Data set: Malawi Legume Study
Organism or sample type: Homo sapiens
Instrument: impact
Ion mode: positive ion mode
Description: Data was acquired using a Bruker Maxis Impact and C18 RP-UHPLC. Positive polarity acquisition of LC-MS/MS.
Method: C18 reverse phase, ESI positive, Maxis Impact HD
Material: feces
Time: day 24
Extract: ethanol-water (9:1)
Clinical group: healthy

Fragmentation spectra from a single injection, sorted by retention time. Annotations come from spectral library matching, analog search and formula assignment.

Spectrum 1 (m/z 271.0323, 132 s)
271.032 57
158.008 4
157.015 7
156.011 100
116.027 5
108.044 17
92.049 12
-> C9H10N4O2S2, seen as [M+H]+. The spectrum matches sulfamethizole, c1cc(S(=O)(=O)Nc2nnc(C)s2)ccc1N (MSI level 2). Belongs to Benzene and substituted derivatives.
Annotated peaks: 92.049 = C6H6N+ loss of C3H5N3O2S2 | 108.044 = C6H6NO+ loss of C3H5N3OS2 | 116.027 = C3H6N3S+ loss of C6H5NO2S | 156.011 = C6H6NO2S+ loss of C3H5N3S | 158.008 = C6H8NS2+ loss of C3H3N3O2 | 271.032 = precursor

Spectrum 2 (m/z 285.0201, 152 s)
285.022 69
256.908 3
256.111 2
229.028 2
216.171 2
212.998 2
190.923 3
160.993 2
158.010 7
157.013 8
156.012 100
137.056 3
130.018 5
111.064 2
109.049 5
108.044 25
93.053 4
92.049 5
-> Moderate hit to Sulfaclozine, Nc1ccc(S(=O)(=O)Nc2cncc(Cl)n2)cc1; C10H9ClN4O2S as [M+H]+. The formula is firmer than the structure. Could also be Sulfachloropyridazine (Nc1ccc(S(=O)(=O)Nc2ccc(Cl)nn2)cc1).
Annotated peaks: 92.049 = C6H6N+ loss of C4H4ClN3O2S | 108.044 = C6H6NO+ loss of C4H4ClN3OS | 156.012 = C6H6NO2S+ loss of C4H4ClN3 | 285.022 = precursor

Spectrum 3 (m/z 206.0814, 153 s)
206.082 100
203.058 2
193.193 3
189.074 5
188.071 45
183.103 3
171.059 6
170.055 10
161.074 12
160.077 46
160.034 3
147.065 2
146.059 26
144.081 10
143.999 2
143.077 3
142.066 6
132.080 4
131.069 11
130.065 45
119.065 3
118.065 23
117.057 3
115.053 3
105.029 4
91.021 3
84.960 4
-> Putatively Indolelactic acid (C11H11NO3, [M+H]+): O=C(O)C(O)Cc1c[nH]c2ccccc12 Isomers are not excluded.
Annotated peaks: 115.053 = C9H7+ loss of C2H5NO3 | 118.065 = C8H8N+ loss of C3H4O3 | 130.065 = C9H8N+ indolylmethyl (quinolinium) | 132.080 = C9H10N+ loss of C2H2O3 | 142.066 = C10H8N+ loss of CH2O2 + H2O | 144.081 = C10H10N+ loss of CH2O3 | 146.059 = C9H8NO+ loss of C2H4O2 | 160.077 = C10H10NO+ loss of CH2O2 | 188.071 = C11H10NO2+ loss of H2O | 206.082 = precursor

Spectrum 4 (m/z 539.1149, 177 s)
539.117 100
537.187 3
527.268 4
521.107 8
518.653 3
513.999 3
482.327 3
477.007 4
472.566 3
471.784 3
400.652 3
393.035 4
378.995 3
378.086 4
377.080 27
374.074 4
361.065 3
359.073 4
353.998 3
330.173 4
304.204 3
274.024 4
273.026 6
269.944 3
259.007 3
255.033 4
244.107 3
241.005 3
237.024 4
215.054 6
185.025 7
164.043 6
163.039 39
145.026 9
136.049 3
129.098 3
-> [M+Na]+ of C25H24O12: Isochlorogenic acid A, O=C(C=Cc1ccc(O)c(O)c1)OC1CC(O)(C(=O)O)CC(OC(=O)C=Cc2ccc(O)c(O)c2)C1O, or an isomer much like it.
Annotated peaks: 145.026 = C7H6NaO2+ | 163.039 = C9H7O3+ | 237.024 = C7H9O9+ | 273.026 = C10H9O9+ | 359.073 = C16H16NaO8+ loss of C9H8O4 | 521.107 = C25H22NaO11+ loss of H2O | 539.117 = precursor
Possible structures for C25H24O12 [M+Na]+ (probability): Cynarin, O=C(C=Cc1ccc(O)c(O)c1)OC1CC(OC(=O)C=Cc2ccc(O)c(O)c2)(C(=O)O)CC(O)C1O 30% | 3,4-di-O-caffeoylquinic acid, O=C(C=Cc1ccc(O)c(O)c1)OC1CC(O)(C(=O)O)CC(O)C1OC(=O)C=Cc1ccc(O)c(O)c1 13% | Isochlorogenic acid A, O=C(C=Cc1ccc(O)c(O)c1)OC1CC(O)(C(=O)O)CC(OC(=O)C=Cc2ccc(O)c(O)c2)C1O 12% | 1,4-Dicaffeoylquinic acid, O=C(C=Cc1ccc(O)c(O)c1)OC1C(O)CC(OC(=O)C=Cc2ccc(O)c(O)c2)(C(=O)O)CC1O 4% | O=C(C=Cc1ccc(O)c(O)c1)OC1CC(C(=O)O)C(O)C(OC(=O)C=Cc2ccc(O)c(O)c2)C1O 4% | none of these 37%

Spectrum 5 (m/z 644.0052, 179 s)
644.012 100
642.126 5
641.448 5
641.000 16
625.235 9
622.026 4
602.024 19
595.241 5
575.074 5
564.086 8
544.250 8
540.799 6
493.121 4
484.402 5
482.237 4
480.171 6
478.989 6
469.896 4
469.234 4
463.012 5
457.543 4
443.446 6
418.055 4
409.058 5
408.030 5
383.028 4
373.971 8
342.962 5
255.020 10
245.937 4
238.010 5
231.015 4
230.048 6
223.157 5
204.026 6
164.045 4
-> Not annotated.
